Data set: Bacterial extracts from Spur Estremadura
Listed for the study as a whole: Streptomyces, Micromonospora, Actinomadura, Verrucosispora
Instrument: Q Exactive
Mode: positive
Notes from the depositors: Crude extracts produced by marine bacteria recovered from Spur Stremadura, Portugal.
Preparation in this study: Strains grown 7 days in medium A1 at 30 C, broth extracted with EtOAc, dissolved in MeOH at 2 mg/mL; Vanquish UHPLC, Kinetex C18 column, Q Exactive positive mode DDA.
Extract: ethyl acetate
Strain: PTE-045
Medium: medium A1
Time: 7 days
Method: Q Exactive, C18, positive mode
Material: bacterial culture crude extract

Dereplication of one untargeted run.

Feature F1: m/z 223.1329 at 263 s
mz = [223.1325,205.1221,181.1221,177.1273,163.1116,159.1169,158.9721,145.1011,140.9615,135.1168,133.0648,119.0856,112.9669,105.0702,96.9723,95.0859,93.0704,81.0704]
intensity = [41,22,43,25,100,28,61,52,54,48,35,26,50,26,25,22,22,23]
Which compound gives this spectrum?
Ion formula C13H19O3+; adduct and structure open.
Annotated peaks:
- m/z 81.0704 C6H9+
- m/z 93.0704 C7H9+
- m/z 95.0859 C7H11+
- m/z 105.0702 C8H9+
- m/z 119.0856 C9H11+
- m/z 133.0648 C9H9O+ (C4H10O2 lost)
- m/z 135.1168 C10H15+ (C3H4O3 lost)
- m/z 145.1011 C11H13+ (C2H6O3 lost)
- m/z 159.1169 C12H15+ (CH2O2 + H2O lost)
- m/z 163.1116 C11H15O+ (C2H4O2 lost)
- m/z 177.1273 C12H17O+ (CH2O2 lost)
- m/z 181.1221 C11H17O2+ (C2H2O lost)
- m/z 205.1221 C13H17O2+ (H2O lost)
- m/z 223.1325 precursor

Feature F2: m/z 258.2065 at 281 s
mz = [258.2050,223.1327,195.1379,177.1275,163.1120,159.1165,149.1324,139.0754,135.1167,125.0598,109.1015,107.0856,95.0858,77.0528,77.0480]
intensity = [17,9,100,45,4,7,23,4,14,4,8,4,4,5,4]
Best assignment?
Ion formula C14H28NO3+; adduct and structure open.
Annotated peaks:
- m/z 95.0858 C7H11+
- m/z 107.0856 C8H11+
- m/z 109.1015 C8H13+
- m/z 125.0598 C7H9O2+
- m/z 135.1167 C10H15+
- m/z 139.0754 C8H11O2+
- m/z 149.1324 C11H17+
- m/z 159.1165 C12H15+ (C2H13NO3 lost)
- m/z 163.1120 C11H15O+ (C3H13NO2 lost)
- m/z 177.1275 C12H17O+ (C2H11NO2 lost)
- m/z 195.1379 C12H19O2+ (C2H9NO lost)
- m/z 258.2050 precursor

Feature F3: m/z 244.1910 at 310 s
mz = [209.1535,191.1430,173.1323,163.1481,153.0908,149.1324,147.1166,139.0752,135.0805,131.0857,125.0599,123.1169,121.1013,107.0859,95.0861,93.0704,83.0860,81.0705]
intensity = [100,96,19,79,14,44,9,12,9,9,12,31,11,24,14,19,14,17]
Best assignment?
Ion C13H26NO3+, likely [M+NH4]+ of C13H22O3; structure open.
Annotated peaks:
- m/z 81.0705 C6H9+
- m/z 83.0860 C6H11+
- m/z 93.0704 C7H9+
- m/z 95.0861 C7H11+
- m/z 107.0859 C8H11+
- m/z 121.1013 C9H13+
- m/z 123.1169 C9H15+
- m/z 125.0599 C7H9O2+
- m/z 131.0857 C10H11+
- m/z 147.1166 C11H15+ (C2H11NO3 lost)
- m/z 149.1324 C11H17+ (C2H9NO3 lost)
- m/z 163.1481 C12H19+ (CH7NO3 lost)
- m/z 173.1323 C13H17+ (H9NO3 lost)
- m/z 191.1430 C13H19O+ (2 H2O + NH3 lost)
- m/z 209.1535 C13H21O2+ (H2O + NH3 lost)

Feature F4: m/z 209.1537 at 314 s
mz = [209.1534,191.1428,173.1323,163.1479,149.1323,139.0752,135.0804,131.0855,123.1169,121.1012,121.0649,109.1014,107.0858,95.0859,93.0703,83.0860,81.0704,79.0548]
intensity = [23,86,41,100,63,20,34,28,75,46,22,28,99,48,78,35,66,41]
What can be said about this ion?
Ion formula C13H21O2+; adduct and structure open.
Annotated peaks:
- m/z 79.0548 C6H7+
- m/z 81.0704 C6H9+
- m/z 83.0860 C6H11+
- m/z 93.0703 C7H9+
- m/z 95.0859 C7H11+
- m/z 107.0858 C8H11+
- m/z 109.1014 C8H13+
- m/z 121.0649 C8H9O+ (C5H12O lost)
- m/z 121.1012 C9H13+ (C4H8O2 lost)
- m/z 123.1169 C9H15+ (C4H6O2 lost)
- m/z 131.0855 C10H11+ (C3H10O2 lost)
- m/z 135.0804 C9H11O+ (C4H10O lost)
- m/z 139.0752 C8H11O2+ (C5H10 lost)
- m/z 149.1323 C11H17+ (C2H4O2 lost)
- m/z 163.1479 C12H19+ (CH2O2 lost)
- m/z 173.1323 C13H17+ (2 H2O lost)
- m/z 191.1428 C13H19O+ (H2O lost)
- m/z 209.1534 precursor

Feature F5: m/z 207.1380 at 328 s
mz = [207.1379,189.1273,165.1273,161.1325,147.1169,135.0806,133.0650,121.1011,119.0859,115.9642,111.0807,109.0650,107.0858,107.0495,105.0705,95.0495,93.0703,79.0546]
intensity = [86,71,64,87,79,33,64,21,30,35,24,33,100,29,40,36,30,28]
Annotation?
Ion formula C13H19O2+; adduct and structure open.
Annotated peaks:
- m/z 79.0546 C6H7+
- m/z 93.0703 C7H9+
- m/z 95.0495 C6H7O+
- m/z 105.0705 C8H9+
- m/z 107.0495 C7H7O+
- m/z 107.0858 C8H11+
- m/z 109.0650 C7H9O+ (C6H10O lost)
- m/z 111.0807 C7H11O+ (C6H8O lost)
- m/z 119.0859 C9H11+ (C4H8O2 lost)
- m/z 121.1011 C9H13+ (C4H6O2 lost)
- m/z 133.0650 C9H9O+ (C4H10O lost)
- m/z 135.0806 C9H11O+ (C4H8O lost)
- m/z 147.1169 C11H15+ (C2H4O2 lost)
- m/z 161.1325 C12H17+ (CH2O2 lost)
- m/z 165.1273 C11H17O+ (C2H2O lost)
- m/z 189.1273 C13H17O+ (H2O lost)
- m/z 207.1379 precursor

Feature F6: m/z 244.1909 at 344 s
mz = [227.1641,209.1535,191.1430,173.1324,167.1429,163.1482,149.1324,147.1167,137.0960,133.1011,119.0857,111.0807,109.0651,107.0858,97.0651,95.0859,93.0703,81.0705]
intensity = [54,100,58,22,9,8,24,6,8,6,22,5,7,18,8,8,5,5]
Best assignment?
Ion C13H26NO3+, likely [M+NH4]+ of C13H22O3; structure open.
Annotated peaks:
- m/z 81.0705 C6H9+
- m/z 93.0703 C7H9+
- m/z 95.0859 C7H11+
- m/z 97.0651 C6H9O+
- m/z 107.0858 C8H11+
- m/z 109.0651 C7H9O+
- m/z 111.0807 C7H11O+
- m/z 119.0857 C9H11+
- m/z 133.1011 C10H13+
- m/z 147.1167 C11H15+ (C2H11NO3 lost)
- m/z 149.1324 C11H17+ (C2H9NO3 lost)
- m/z 163.1482 C12H19+ (CH7NO3 lost)
- m/z 167.1429 C11H19O+ (C2H7NO2 lost)
- m/z 173.1324 C13H17+ (H9NO3 lost)
- m/z 191.1430 C13H19O+ (2 H2O + NH3 lost)
- m/z 209.1535 C13H21O2+ (H2O + NH3 lost)
- m/z 227.1641 C13H23O3+ (NH3 lost)

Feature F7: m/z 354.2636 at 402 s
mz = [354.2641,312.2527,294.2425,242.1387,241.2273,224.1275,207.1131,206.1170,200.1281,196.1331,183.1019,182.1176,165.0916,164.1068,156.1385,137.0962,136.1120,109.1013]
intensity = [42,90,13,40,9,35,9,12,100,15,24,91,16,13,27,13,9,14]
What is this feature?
Ion formula C20H36NO4+; adduct and structure open.
Annotated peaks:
- m/z 109.1013 C8H13+
- m/z 136.1120 C9H14N+
- m/z 137.0962 C9H13O+
- m/z 156.1385 C9H18NO+
- m/z 164.1068 C10H14NO+
- m/z 165.0916 C10H13O2+
- m/z 182.1176 C10H16NO2+
- m/z 183.1019 C10H15O3+
- m/z 196.1331 C11H18NO2+
- m/z 200.1281 C10H18NO3+
- m/z 224.1275 C12H18NO3+
- m/z 242.1387 C12H20NO4+
- m/z 294.2425 C18H32NO2+ (C2H4O2 lost)
- m/z 312.2527 C18H34NO3+ (C2H2O lost)
- m/z 354.2641 precursor

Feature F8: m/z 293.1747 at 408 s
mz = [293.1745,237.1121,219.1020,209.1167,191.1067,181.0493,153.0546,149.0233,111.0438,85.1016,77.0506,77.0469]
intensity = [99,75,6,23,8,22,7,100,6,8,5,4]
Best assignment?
Ion C17H25O4+, likely [M+H]+ of C17H24O4; structure open.
Annotated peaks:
- m/z 85.1016 C6H13+
- m/z 111.0438 C6H7O2+
- m/z 149.0233 C8H5O3+
- m/z 153.0546 C8H9O3+
- m/z 181.0493 C9H9O4+
- m/z 191.1067 C12H15O2+
- m/z 209.1167 C12H17O3+ (C5H8O lost)
- m/z 219.1020 C13H15O3+ (C4H10O lost)
- m/z 237.1121 C13H17O4+ (C4H8 lost)
- m/z 293.1745 precursor

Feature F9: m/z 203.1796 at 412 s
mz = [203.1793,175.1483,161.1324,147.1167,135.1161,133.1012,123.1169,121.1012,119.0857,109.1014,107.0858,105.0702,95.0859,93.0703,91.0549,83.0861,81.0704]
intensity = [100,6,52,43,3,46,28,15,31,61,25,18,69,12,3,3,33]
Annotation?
Ion formula C15H23+; adduct and structure open.
Annotated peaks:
- m/z 81.0704 C6H9+
- m/z 83.0861 C6H11+
- m/z 91.0549 C7H7+
- m/z 93.0703 C7H9+
- m/z 95.0859 C7H11+
- m/z 105.0702 C8H9+ (C7H14 lost)
- m/z 107.0858 C8H11+ (C7H12 lost)
- m/z 109.1014 C8H13+ (C7H10 lost)
- m/z 119.0857 C9H11+ (C6H12 lost)
- m/z 121.1012 C9H13+ (C6H10 lost)
- m/z 123.1169 C9H15+ (C6H8 lost)
- m/z 133.1012 C10H13+ (C5H10 lost)
- m/z 135.1161 C10H15+ (C5H8 lost)
- m/z 147.1167 C11H15+ (C4H8 lost)
- m/z 161.1324 C12H17+ (C3H6 lost)
- m/z 175.1483 C13H19+ (C2H4 lost)
- m/z 203.1793 precursor

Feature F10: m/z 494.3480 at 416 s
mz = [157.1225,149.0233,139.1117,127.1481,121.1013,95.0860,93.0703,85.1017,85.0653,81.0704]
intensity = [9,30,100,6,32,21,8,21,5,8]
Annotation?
Ion formula C28H48NO6+; adduct and structure open.
Annotated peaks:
- m/z 81.0704 C6H9+
- m/z 85.0653 C5H9O+
- m/z 85.1017 C6H13+
- m/z 93.0703 C7H9+
- m/z 95.0860 C7H11+
- m/z 121.1013 C9H13+
- m/z 127.1481 C9H19+
- m/z 139.1117 C9H15O+
- m/z 149.0233 C8H5O3+
- m/z 157.1225 C9H17O2+

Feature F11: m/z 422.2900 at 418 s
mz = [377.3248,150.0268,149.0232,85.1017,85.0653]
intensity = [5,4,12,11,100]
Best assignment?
Tentative composition C24H40NO5+.
Annotated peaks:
- m/z 85.0653 C5H9O+
- m/z 85.1017 C6H13+
- m/z 149.0232 C8H5O3+

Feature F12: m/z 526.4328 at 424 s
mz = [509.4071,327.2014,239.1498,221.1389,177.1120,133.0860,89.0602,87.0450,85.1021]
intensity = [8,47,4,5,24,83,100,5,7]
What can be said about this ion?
Ion C27H60NO8+, likely [M+NH4]+ of C27H56O8; structure open.
Ranked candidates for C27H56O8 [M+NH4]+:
- CCCCCCCCCCCCCOCCOCCOCCOCCOCCOCCOCCO: 0.19
- CCCCCCCCCCCC(C)OCCOCCOCCOCCOCCOCCOCCO (in silico): 0.10
- other: 0.71
Annotated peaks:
- m/z 85.1021 C6H13+
- m/z 87.0450 C4H7O2+
- m/z 239.1498 C10H23O6+
- m/z 327.2014 C14H31O8+
